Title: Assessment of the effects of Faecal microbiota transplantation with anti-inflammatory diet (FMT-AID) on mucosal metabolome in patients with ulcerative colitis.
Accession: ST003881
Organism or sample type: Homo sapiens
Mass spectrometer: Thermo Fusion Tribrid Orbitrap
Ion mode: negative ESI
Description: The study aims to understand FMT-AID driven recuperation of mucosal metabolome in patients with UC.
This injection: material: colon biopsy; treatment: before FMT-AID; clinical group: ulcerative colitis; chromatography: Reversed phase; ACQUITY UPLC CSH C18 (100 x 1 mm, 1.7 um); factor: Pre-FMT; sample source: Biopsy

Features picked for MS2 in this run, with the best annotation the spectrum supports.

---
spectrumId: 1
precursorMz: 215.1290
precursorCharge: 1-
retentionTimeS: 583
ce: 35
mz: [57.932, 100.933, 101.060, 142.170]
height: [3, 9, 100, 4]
assignment: [null, null, "C5H9O2-", null]
-> The ion is C11H19O4-. Estimated probability 0.99.

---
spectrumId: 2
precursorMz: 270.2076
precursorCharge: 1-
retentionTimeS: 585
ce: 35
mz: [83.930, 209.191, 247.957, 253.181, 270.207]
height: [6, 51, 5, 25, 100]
assignment: [null, "C14H25O- loss of CH3NO2", null, "C15H25O3- loss of NH3", "C15H28NO3- (precursor)"]
-> The ion is C15H28NO3-. Estimated probability 0.96.

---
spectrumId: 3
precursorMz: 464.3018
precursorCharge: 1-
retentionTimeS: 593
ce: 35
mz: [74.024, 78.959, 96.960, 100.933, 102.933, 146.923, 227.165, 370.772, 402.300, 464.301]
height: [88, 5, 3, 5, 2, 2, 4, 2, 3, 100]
assignment: ["C2H4NO2-", null, null, null, null, null, "C13H23O3-", null, null, "C26H42NO6- (precursor)"]
-> glycocholic acid, CC(CCC(=O)NCC(=O)O)C1CCC2C3C(O)CC4CC(O)CCC4(C)C3CC(O)C12C or a close isomer (C26H43NO6, [M-H]-). Estimated probability 0.93.
Structure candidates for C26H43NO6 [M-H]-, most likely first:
  28% glycocholic acid, CC(CCC(=O)NCC(=O)O)C1CCC2C3C(O)CC4CC(O)CCC4(C)C3CC(O)C12C
  9% glycohyocholic acid, CC(CCC(=O)NCC(=O)O)C1CCC2C3C(O)C(O)C4CC(O)CCC4(C)C3CCC12C
  7% CC(CCC(=O)NCC(=O)O)C1CCC2C3CC(O)C4CC(O)CCC4(C)C3CC(O)C12C
  6% CC(CCC(=O)NCC(=O)O)C1CCC2C3(O)CCC4CC(O)CCC4(C)C3CC(O)C12C
  5% CC(CCC(=O)NCC(=O)O)C1CCC2C3CC(O)C4(O)CC(O)CCC4(C)C3CCC12C
  45% other

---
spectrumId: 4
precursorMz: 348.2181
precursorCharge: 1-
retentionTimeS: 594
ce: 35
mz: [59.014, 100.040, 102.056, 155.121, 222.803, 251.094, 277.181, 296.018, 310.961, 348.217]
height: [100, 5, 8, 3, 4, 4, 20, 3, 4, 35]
assignment: ["C2H3O2-", "C4H6NO2-", "C4H8NO2-", null, null, null, "C17H25O3- loss of C3H5NO", null, null, "C20H30NO4- (precursor)"]
-> Tentative composition C20H30NO4-. Estimated probability 0.73.

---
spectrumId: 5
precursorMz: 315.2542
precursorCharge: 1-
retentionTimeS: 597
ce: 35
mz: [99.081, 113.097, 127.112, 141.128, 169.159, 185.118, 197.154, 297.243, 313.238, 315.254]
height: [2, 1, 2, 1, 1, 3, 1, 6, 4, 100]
assignment: ["C6H11O-", "C7H13O-", "C8H15O-", "C9H17O-", "C11H21O-", "C10H17O3-", "C12H21O2-", "C18H33O3- loss of H2O", null, "C18H35O4- (precursor)"]
-> C18H35O4-; most likely C18H36O4 as [M-H]-. No structure assigned. Estimated probability 1.00.
Structure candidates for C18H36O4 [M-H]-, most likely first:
  30% 10,13-dihydroxyoctadecanoic acid, CCCCCC(O)CCC(O)CCCCCCCCC(=O)O
  4% 7,10-dihydroxyoctadecanoic acid, CCCCCCCCC(O)CCC(O)CCCCCC(=O)O
  4% CCCCCC(O)CCCC(O)CCCCCCCC(=O)O (in silico)
  62% other

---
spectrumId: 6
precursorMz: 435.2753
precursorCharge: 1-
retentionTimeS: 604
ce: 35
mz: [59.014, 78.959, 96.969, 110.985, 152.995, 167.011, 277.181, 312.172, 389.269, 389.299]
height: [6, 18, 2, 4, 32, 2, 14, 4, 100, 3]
assignment: ["C2H3O2-", null, null, null, null, null, "C17H25O3-", null, "C24H37O4- loss of CH2O2", null]
-> The ion is C25H39O6-. Estimated probability 0.98.

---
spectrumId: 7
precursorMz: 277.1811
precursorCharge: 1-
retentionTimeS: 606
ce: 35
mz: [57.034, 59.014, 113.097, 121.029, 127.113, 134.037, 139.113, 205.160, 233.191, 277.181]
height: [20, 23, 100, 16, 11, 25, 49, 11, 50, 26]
assignment: ["C3H5O-", "C2H3O2-", "C7H13O-", "C7H5O2-", "C8H15O-", "C8H6O2-•", "C9H15O-", "C14H21O- loss of C3H4O2", "C16H25O- loss of CO2", "C17H25O3- (precursor)"]
-> The ion is C17H25O3-. Class: Fatty Acyls. Estimated probability 0.99.

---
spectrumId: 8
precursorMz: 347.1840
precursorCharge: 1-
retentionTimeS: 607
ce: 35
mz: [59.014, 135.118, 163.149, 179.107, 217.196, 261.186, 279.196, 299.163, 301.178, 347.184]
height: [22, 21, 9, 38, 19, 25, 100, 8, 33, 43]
assignment: ["C2H3O2-", "C10H15-", "C12H19-", "C11H15O2-", "C16H25-", "C17H25O2- loss of CH3NaO3", "C17H27O3- loss of CHNaO2", "C17H24NaO3- loss of CH4O2", "C17H26NaO3- loss of CH2O2", "C18H28NaO5- (precursor)"]
-> The ion is C18H28NaO5-. This ion alone may not settle the call. Estimated probability 0.98.

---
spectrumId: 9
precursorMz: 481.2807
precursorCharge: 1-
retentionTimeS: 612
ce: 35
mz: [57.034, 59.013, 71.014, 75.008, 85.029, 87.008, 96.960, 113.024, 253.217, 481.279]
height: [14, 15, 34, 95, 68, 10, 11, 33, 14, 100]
assignment: ["C3H5O-", "C2H3O2-", "C3H3O2-", "C2H3O3-", "C4H5O2-", "C3H3O3-", null, "C5H5O3-", null, "C26H41O8- (precursor)"]
-> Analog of Androsterone glucuronide (CC12CCC3C(CCC4CC(OC5OC(C(=O)O)C(O)C(O)C5O)CCC43C)C1CCC2=O); mass difference +16.0313, +CH4. Likely C26H42O8, observed as [M-H]-. The scaffold is a hypothesis.

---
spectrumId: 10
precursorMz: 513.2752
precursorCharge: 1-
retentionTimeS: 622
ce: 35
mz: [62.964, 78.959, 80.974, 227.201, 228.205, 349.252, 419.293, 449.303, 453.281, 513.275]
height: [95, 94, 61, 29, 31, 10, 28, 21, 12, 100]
assignment: [null, "O3P-", "H2O3P-", "C14H27O2-", null, null, "C22H44O5P- loss of CH3O3P", null, null, "C23H47O8P2- (precursor)"]
-> The ion is best explained as C23H47O8P2-.

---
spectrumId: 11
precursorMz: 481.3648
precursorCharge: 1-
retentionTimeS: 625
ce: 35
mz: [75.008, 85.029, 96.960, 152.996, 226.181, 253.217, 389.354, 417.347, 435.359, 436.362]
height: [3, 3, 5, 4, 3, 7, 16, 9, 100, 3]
assignment: [null, null, null, null, null, "C16H29O2-", "C25H45N2O- loss of C2H4O4", "C26H45N2O2- loss of CH2O2 + H2O", "C26H47N2O3- loss of CH2O2", null]
-> Tentative composition C27H49N2O5-. Estimated probability 0.51.

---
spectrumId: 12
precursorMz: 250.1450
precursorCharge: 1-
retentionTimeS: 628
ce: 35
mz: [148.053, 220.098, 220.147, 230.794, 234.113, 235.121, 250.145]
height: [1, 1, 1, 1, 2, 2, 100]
assignment: ["C9H8O2-•", "C12H14NO3- loss of C2H6", null, null, "C13H16NO3- loss of CH4", "C13H17NO3-•", "C14H20NO3- (precursor)"]
-> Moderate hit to 2,6-Di-tert-butyl-4-nitrophenol, CC(C)(C)c1cc([N+](=O)[O-])cc(C(C)(C)C)c1O; C14H21NO3 as [M-H]-. The formula is firmer than the structure.

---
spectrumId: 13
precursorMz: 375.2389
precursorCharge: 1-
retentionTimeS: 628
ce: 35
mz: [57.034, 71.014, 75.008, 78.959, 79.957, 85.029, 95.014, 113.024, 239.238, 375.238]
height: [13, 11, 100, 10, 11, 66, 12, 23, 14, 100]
assignment: ["C3H5O-", "C3H3O2-", "C2H3O3-", null, null, "C4H5O2-", "C5H3O2-", "C5H5O3-", "C16H31O-", "C19H35O7- (precursor)"]
-> C19H35O7-; most likely C19H36O7 as [M-H]-. No structure assigned. Estimated probability 0.97.

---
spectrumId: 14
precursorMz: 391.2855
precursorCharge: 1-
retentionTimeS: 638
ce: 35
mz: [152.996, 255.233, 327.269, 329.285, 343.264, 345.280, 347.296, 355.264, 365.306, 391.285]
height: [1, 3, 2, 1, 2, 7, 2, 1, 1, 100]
assignment: [null, null, "C23H35O- loss of CH2O2 + H2O", "C23H37O- loss of CH2O3", "C23H35O2- loss of CH4O2", "C23H37O2- loss of CH2O2", "C23H39O2- loss of CO2", "C24H35O2- loss of 2 H2O", null, "C24H39O4- (precursor)"]
-> Level 2: Deoxycholic acid | C24H40O4 | [M-H]- | CC(CCC(=O)O)C1CCC2C3CCC4CC(O)CCC4(C)C3CC(O)C12C The isomer ChenoDeoxyCholic acid (CC(CCC(=O)O)C1CCC2C3C(O)CC4CC(O)CCC4(C)C3CCC12C) fits about as well.

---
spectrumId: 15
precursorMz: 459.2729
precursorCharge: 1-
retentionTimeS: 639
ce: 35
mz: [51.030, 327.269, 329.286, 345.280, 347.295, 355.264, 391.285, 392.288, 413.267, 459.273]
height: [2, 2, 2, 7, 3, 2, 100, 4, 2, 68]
assignment: [null, null, null, "C23H37O2-", null, null, "C24H39O4- loss of CHNaO2", null, null, "C25H40NaO6- (precursor)"]
-> The ion is C25H40NaO6-. This ion alone may not settle the call. Estimated probability 0.96.

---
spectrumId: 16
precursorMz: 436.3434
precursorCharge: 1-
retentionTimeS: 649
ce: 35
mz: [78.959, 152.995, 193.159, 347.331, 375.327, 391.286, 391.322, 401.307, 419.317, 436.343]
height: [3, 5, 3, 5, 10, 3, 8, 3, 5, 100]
assignment: [null, null, "C13H21O-", "C24H43O- loss of C2H3NO3", "C25H43O2- loss of CH3NO2", null, "C25H43O3- loss of CH3NO", null, "C26H43O4- loss of NH3", "C26H46NO4- (precursor)"]
-> The ion is C26H46NO4-. Estimated probability 0.95.

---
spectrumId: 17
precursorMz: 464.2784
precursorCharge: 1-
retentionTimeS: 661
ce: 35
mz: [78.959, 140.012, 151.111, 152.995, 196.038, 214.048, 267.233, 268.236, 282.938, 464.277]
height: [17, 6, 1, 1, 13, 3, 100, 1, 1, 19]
assignment: ["O3P-", "C2H7NO4P-", null, null, "C5H11NO5P-", null, "C17H31O2-", null, null, "C22H43NO7P- (precursor)"]
-> Fragments are those of a lysophosphatidylethanolamine. Mass fits LPE 17:1, C22H44NO7P, as [M-H]-.

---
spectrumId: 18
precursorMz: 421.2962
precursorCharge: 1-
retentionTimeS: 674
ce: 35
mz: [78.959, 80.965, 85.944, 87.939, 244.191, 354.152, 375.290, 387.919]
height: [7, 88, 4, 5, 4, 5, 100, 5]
assignment: [null, null, null, null, null, null, "C24H39O3- loss of CH2O2", null]
-> The ion is C25H41O5-. Estimated probability 0.96.

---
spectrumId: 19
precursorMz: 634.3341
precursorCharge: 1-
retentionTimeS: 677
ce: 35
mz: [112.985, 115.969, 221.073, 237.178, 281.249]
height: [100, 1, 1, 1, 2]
assignment: ["C2H2NaO4-", null, null, null, null]
-> The ion is C28H54NNaO11P-. This ion alone may not settle the call. Estimated probability 0.97.

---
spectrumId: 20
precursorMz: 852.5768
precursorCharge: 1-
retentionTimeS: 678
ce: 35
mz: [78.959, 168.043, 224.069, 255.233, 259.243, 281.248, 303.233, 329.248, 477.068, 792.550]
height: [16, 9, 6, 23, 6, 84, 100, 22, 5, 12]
assignment: ["O3P-", "C4H11NO4P-", "C7H15NO5P-", "C16H31O2-", "C19H31-", "C18H33O2-", "C20H31O2-", "C22H33O2-", null, null]
-> Level 3: PC 18:1_20:4 | C46H82NO8P | [M+HCOO]-.

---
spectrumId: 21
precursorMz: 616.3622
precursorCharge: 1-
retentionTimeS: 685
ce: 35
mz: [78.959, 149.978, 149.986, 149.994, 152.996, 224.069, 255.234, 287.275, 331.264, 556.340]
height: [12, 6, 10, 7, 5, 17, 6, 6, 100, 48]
assignment: ["O3P-", null, null, null, "C3H6O5P-", "C7H15NO5P-", null, null, "C22H35O2-", "C29H51NO7P- loss of C2H4O2"]
-> Lipid: LPC 22:4 (C30H54NO7P, [M+HCOO]-).

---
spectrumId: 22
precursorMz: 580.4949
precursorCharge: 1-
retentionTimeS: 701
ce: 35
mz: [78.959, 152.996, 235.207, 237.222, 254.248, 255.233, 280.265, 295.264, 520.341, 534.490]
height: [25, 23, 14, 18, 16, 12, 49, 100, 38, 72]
assignment: [null, null, "C16H27O-", "C16H29O-", "C16H32NO-", "C16H31O2-", "C18H34NO-", "C19H35O2-", null, null]
-> The ion is C35H66NO5-. Estimated probability 1.00.

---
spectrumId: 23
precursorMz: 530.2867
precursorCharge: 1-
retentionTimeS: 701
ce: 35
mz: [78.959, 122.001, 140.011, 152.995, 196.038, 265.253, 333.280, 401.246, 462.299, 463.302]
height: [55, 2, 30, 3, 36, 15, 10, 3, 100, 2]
assignment: ["O3P-", null, null, null, null, "C18H33O-", "C22H37O2-", null, "C23H45NO6P- loss of CHNaO2", null]
-> The ion is C24H46NNaO8P-. This ion alone may not settle the call. Estimated probability 0.98.
